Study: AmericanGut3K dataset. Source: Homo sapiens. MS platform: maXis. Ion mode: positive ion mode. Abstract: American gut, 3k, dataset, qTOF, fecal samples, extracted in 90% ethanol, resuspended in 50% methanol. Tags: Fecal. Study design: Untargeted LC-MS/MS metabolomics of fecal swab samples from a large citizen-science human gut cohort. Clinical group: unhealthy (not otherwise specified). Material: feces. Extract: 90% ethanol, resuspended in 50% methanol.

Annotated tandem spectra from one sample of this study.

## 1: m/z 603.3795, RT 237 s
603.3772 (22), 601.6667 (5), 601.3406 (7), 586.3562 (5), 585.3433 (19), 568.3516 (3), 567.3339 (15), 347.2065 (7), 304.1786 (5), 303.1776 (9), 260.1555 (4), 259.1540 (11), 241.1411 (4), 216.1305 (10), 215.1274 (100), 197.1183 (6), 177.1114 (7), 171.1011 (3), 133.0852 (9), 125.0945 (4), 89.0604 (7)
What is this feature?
Unknown.

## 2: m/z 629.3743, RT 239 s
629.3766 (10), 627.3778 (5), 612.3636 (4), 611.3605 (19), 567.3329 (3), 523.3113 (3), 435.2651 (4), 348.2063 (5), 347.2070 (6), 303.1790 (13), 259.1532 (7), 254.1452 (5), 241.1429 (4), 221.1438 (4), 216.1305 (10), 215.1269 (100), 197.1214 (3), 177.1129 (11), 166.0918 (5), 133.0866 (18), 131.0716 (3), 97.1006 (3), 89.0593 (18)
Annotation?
C29H57O14+; most likely C29H56O14 as [M+H]+. No structure assigned.
Peak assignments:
- 89.0593: C4H9O2+
- 215.1269: C11H19O4+
- 241.1429: C13H21O4+
- 259.1532: C13H23O5+
- 303.1790: C15H27O6+
- 347.2070: C17H31O7+
- 611.3605: C29H55O13+ (H2O lost)
- 629.3766: C29H57O14+ precursor
Chance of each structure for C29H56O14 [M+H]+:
- O=C(O)CCCCCCCC(=O)OCCOCCOCCOCCOCCOCCOCCOCCOCCOCCO (in silico) (20%)
- none of these (80%)

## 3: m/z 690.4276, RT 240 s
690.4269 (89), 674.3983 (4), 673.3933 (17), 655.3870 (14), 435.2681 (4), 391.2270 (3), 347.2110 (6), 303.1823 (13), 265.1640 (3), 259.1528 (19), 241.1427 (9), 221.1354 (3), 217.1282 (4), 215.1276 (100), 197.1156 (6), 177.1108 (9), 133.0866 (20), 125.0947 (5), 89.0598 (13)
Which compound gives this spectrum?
C31H64NO15+; most likely C31H60O15 as [M+NH4]+. No structure assigned.
Peak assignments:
- 89.0598: C4H9O2+
- 215.1276: C11H19O4+
- 241.1427: C13H21O4+
- 259.1528: C13H23O5+
- 303.1823: C18H25NO3+•
- 655.3870: C31H59O14+ (H2O + NH3 lost)
- 690.4269: C31H64NO15+ precursor
Chance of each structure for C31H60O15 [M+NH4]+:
- O=C(O)CCCCCCCC(=O)OCCOCCOCCOCCOCCOCCOCCOCCOCCOCCOCCO (in silico) (19%)
- none of these (81%)

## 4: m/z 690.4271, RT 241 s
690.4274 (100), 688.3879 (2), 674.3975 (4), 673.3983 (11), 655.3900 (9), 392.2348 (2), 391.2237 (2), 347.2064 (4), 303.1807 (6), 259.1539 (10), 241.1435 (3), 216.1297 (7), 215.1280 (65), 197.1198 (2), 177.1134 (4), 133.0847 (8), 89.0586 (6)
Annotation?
C31H64NO15+; most likely C31H60O15 as [M+NH4]+. No structure assigned.
Peak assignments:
- 89.0586: C4H9O2+
- 215.1280: C11H19O4+
- 241.1435: C13H21O4+
- 259.1539: C13H23O5+
- 303.1807: C15H27O6+
- 347.2064: C17H31O7+
- 655.3900: C31H59O14+ (H2O + NH3 lost)
- 673.3983: C31H61O15+ (NH3 lost)
- 674.3975: C30H60NO15+ (CH4 lost)
- 690.4274: C31H64NO15+ precursor
Chance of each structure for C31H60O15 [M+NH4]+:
- O=C(O)CCCCCCCC(=O)OCCOCCOCCOCCOCCOCCOCCOCCOCCOCCOCCO (in silico) (19%)
- none of these (81%)

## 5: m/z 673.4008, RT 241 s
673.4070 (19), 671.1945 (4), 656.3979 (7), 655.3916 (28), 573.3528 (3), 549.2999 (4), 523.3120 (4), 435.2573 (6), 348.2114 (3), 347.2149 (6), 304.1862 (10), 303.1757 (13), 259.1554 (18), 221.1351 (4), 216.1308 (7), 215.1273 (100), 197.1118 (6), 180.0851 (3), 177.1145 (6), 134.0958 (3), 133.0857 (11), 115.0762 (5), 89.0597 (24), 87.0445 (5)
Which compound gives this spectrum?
C31H61O15+; most likely C31H60O15 as [M+H]+. No structure assigned.
Peak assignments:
- 87.0445: C4H7O2+
- 89.0597: C4H9O2+
- 215.1273: C11H19O4+
- 435.2573: C21H39O9+
- 523.3120: C25H47O11+
- 655.3916: C31H59O14+ (H2O lost)
- 673.4070: C31H61O15+ precursor
Chance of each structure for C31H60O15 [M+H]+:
- O=C(O)CCCCCCCC(=O)OCCOCCOCCOCCOCCOCCOCCOCCOCCOCCOCCO (in silico) (22%)
- none of these (78%)

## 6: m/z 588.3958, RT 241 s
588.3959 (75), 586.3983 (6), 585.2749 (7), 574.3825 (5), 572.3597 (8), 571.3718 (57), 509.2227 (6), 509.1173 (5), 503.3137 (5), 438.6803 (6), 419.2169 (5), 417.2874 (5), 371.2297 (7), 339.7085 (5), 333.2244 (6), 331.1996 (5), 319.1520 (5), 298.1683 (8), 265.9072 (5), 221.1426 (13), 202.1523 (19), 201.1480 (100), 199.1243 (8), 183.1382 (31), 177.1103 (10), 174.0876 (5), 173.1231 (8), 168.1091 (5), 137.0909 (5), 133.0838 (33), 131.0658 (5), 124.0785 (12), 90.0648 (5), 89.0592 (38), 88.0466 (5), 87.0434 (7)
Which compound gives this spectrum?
Ion formula C27H58NO12+; adduct and structure open.
Peak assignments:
- 87.0434: C4H7O2+
- 89.0592: C4H9O2+
- 183.1382: C11H19O2+
- 201.1480: C11H21O3+
- 319.1520: C18H23O5+
- 588.3959: C27H58NO12+ precursor

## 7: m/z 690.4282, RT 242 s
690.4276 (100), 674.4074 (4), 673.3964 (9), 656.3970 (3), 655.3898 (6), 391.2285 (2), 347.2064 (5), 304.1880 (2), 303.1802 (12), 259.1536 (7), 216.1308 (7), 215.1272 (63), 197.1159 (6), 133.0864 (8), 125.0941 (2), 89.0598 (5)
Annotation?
C31H64NO15+; most likely C31H60O15 as [M+NH4]+. No structure assigned.
Peak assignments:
- 89.0598: C4H9O2+
- 197.1159: C11H17O3+
- 215.1272: C11H19O4+
- 259.1536: C13H23O5+
- 303.1802: C15H27O6+
- 347.2064: C17H31O7+
- 655.3898: C31H59O14+ (H2O + NH3 lost)
- 673.3964: C31H61O15+ (NH3 lost)
- 690.4276: C31H64NO15+ precursor
Chance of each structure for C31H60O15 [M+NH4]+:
- O=C(O)CCCCCCCC(=O)OCCOCCOCCOCCOCCOCCOCCOCCOCCOCCOCCO (in silico) (19%)
- none of these (81%)

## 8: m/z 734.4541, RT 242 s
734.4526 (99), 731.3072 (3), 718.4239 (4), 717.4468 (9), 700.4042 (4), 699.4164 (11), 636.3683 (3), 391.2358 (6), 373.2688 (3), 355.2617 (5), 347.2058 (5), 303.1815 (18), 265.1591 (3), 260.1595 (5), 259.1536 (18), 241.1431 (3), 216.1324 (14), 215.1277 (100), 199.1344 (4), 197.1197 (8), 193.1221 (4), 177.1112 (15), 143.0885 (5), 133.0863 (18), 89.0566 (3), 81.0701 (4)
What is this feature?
C33H68NO16+; most likely C33H64O16 as [M+NH4]+. No structure assigned.
Peak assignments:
- 215.1277: C11H19O4+
- 259.1536: C13H23O5+
- 303.1815: C18H25NO3+•
- 347.2058: C17H31O7+
- 355.2617: C24H35O2+
- 699.4164: C33H63O15+ (H2O + NH3 lost)
- 718.4239: C32H64NO16+ (CH4 lost)
- 734.4526: C33H68NO16+ precursor
Chance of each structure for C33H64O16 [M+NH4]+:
- O=C(O)CCCCCCCC(=O)OCCOCCOCCOCCOCCOCCOCCOCCOCCOCCOCCOCCO (in silico) (19%)
- none of these (81%)

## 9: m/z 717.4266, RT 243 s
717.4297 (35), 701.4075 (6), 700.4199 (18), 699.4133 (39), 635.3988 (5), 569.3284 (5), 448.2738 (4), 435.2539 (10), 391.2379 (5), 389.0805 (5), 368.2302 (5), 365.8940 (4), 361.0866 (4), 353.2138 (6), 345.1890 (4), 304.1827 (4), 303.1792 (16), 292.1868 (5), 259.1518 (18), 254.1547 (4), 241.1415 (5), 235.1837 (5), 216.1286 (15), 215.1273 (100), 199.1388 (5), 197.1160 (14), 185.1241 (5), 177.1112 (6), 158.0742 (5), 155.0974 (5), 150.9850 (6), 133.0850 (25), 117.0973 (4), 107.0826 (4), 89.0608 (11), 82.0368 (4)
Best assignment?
C33H65O16+; most likely C33H64O16 as [M+H]+. No structure assigned.
Peak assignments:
- 197.1160: C11H17O3+
- 215.1273: C11H19O4+
- 303.1792: C15H27O6+
- 345.1890: C17H29O7+
- 569.3284: C30H49O10+
- 635.3988: C32H59O12+ (CH6O4 lost)
- 699.4133: C33H63O15+ (H2O lost)
- 717.4297: C33H65O16+ precursor
Chance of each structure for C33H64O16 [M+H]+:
- O=C(O)CCCCCCCC(=O)OCCOCCOCCOCCOCCOCCOCCOCCOCCOCCOCCOCCO (in silico) (21%)
- none of these (79%)

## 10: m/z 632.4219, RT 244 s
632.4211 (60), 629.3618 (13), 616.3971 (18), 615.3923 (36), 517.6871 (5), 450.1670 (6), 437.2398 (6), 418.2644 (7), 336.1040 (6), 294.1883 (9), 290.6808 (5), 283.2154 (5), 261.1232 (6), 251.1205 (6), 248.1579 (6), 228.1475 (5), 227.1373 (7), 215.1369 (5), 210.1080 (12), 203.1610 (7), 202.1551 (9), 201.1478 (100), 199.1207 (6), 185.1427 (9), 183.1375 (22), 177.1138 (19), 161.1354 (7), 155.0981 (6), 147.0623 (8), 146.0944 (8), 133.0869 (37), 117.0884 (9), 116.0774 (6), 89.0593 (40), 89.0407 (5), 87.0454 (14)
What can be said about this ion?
Ion formula C29H62NO13+; adduct and structure open.
Peak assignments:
- 89.0593: C4H9O2+
- 183.1375: C11H19O2+
- 201.1478: C11H21O3+
- 615.3923: C29H59O13+ (NH3 lost)
- 632.4211: C29H62NO13+ precursor

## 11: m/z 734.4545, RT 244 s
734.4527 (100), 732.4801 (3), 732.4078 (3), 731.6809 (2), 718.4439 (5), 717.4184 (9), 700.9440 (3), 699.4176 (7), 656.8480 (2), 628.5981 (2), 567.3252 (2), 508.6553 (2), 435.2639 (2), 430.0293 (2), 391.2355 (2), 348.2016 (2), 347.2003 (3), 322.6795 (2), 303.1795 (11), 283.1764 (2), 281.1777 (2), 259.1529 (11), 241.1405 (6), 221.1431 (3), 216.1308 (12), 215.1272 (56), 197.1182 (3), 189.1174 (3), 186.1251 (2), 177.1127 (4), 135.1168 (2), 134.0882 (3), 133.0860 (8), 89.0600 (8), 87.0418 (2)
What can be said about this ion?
C33H68NO16+; most likely C33H64O16 as [M+NH4]+. No structure assigned.
Peak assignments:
- 89.0600: C4H9O2+
- 135.1168: C10H15+
- 215.1272: C11H19O4+
- 259.1529: C13H23O5+
- 303.1795: C15H27O6+
- 347.2003: C24H27O2+
- 699.4176: C33H63O15+ (H2O + NH3 lost)
- 734.4527: C33H68NO16+ precursor
Chance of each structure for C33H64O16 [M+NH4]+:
- O=C(O)CCCCCCCC(=O)OCCOCCOCCOCCOCCOCCOCCOCCOCCOCCOCCOCCO (in silico) (19%)
- none of these (81%)

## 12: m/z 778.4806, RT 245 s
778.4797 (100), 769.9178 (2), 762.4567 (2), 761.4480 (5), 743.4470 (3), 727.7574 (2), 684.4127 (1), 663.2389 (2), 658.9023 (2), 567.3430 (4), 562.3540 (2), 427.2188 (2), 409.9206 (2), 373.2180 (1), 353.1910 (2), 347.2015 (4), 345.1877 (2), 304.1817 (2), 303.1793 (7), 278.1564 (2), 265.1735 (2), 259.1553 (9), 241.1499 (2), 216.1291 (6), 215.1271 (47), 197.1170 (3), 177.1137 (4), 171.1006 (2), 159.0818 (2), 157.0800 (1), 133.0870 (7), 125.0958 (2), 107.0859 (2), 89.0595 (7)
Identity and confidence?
C35H72NO17+; most likely C35H68O17 as [M+NH4]+. No structure assigned.
Peak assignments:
- 89.0595: C4H9O2+
- 125.0958: C8H13O+
- 197.1170: C11H17O3+
- 215.1271: C11H19O4+
- 259.1553: C16H21NO2+•
- 303.1793: C15H27O6+
- 347.2015: C24H27O2+
- 761.4480: C35H69O17+ (NH3 lost)
- 778.4797: C35H72NO17+ precursor
Chance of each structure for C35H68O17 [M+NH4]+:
- O=C(O)CCCCCCCC(=O)OCCOCCOCCOCCOCCOCCOCCOCCOCCOCCOCCOCCOCCO (in silico) (20%)
- none of these (80%)

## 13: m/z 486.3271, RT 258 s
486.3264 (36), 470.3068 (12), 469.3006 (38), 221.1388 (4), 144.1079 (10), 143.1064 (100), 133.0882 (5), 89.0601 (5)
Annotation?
C22H48NO10+; most likely C22H44O10 as [M+NH4]+. No structure assigned.
Peak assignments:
- 89.0601: C4H9O2+
- 143.1064: C8H15O2+
- 469.3006: C22H45O10+ (NH3 lost)
- 486.3264: C22H48NO10+ precursor
Chance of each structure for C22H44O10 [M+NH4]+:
- CCCCCC(=O)OCCOCCOCCOCCOCCOCCOCCOCCO (45%)
- none of these (55%)

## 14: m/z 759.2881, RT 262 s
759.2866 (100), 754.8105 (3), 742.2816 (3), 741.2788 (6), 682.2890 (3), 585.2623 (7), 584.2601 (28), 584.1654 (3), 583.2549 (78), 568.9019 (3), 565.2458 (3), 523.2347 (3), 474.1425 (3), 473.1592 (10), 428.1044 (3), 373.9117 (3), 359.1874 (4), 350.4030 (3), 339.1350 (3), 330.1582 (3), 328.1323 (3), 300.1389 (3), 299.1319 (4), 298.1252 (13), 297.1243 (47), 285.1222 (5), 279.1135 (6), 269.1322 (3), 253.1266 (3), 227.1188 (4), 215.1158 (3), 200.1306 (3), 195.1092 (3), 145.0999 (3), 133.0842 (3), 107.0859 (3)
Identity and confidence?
C39H43N4O12+; most likely C39H42N4O12 as [M+H]+. No structure assigned. Class: Tetrapyrroles and derivatives.
Peak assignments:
- 269.1322: C21H17+
- 279.1135: C17H15N2O2+
- 285.1222: C16H17N2O3+
- 297.1243: C17H17N2O3+
- 328.1323: C22H18NO2+
- 583.2549: C33H35N4O6+
- 741.2788: C39H41N4O11+ (H2O lost)
- 759.2866: C39H43N4O12+ precursor

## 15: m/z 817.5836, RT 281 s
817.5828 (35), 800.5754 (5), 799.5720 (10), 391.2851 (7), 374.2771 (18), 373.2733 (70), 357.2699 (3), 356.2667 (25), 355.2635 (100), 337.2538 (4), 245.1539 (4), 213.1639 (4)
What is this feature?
Ion formula C48H81O10+; adduct and structure open.
Peak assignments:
- 355.2635: C24H35O2+
- 373.2733: C24H37O3+
- 391.2851: C24H39O4+
- 799.5720: C48H79O9+ (H2O lost)
- 817.5828: C48H81O10+ precursor

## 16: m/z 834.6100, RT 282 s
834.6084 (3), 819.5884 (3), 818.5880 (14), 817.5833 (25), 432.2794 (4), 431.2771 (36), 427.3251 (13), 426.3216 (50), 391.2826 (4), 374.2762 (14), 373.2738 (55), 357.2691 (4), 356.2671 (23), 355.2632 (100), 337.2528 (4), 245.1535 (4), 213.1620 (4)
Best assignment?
Ion formula C48H84NO10+; adduct and structure open. Class: Steroids and steroid derivatives.
Peak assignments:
- 245.1535: C16H21O2+
- 337.2528: C24H33O+
- 355.2632: C24H35O2+
- 373.2738: C24H37O3+
- 391.2826: C24H39O4+
- 426.3216: C24H44NO5+
- 431.2771: C26H39O5+
- 817.5833: C48H81O10+ (NH3 lost)
- 818.5880: C48H82O10+•
- 834.6084: C48H84NO10+ precursor

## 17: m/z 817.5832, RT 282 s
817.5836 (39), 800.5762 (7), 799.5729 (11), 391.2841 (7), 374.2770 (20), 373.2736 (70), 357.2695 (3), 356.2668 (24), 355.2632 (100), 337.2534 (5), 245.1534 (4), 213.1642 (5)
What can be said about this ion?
Ion formula C48H81O10+; adduct and structure open. Class: Steroids and steroid derivatives.
Peak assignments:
- 213.1642: C16H21+
- 337.2534: C24H33O+
- 355.2632: C24H35O2+
- 373.2736: C24H37O3+
- 391.2841: C24H39O4+
- 799.5729: C48H79O9+ (H2O lost)
- 817.5836: C48H81O10+ precursor

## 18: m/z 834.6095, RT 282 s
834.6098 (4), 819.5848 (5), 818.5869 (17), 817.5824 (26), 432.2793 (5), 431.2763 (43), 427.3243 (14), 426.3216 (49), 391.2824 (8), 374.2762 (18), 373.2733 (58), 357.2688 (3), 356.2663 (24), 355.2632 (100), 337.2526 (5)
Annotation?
Ion formula C48H84NO10+; adduct and structure open. Class: Steroids and steroid derivatives.
Peak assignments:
- 337.2526: C24H33O+
- 355.2632: C24H35O2+
- 373.2733: C24H37O3+
- 391.2824: C24H39O4+
- 426.3216: C24H44NO5+
- 431.2763: C26H39O5+
- 817.5824: C48H81O10+ (NH3 lost)
- 818.5869: C48H82O10+•
- 834.6098: C48H84NO10+ precursor
